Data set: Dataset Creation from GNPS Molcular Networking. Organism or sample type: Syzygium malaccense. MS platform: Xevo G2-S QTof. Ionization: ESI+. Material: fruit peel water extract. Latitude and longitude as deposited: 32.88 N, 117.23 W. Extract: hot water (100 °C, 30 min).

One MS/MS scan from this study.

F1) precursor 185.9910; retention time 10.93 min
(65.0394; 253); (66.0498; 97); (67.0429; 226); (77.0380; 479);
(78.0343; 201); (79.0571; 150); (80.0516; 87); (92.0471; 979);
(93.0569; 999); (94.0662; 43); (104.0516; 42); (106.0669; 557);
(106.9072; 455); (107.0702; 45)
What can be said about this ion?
C7H9BrN+; most likely C7H8BrN as [M+H]+. No structure assigned. Confidence 0.93.
Annotated peaks: m/z 65.0394 C5H5+ | m/z 77.0380 C6H5+ | m/z 78.0343 C5H4N+ | m/z 92.0471 C6H6N+ | m/z 94.0662 C6H8N+
Possible structures for C7H8BrN [M+H]+ (probability): 3-(2-bromoethyl)pyridine, BrCCc1cccnc1: 0.27 | 4-(2-bromoethyl)pyridine, BrCCc1ccncc1: 0.11 | something else: 0.62
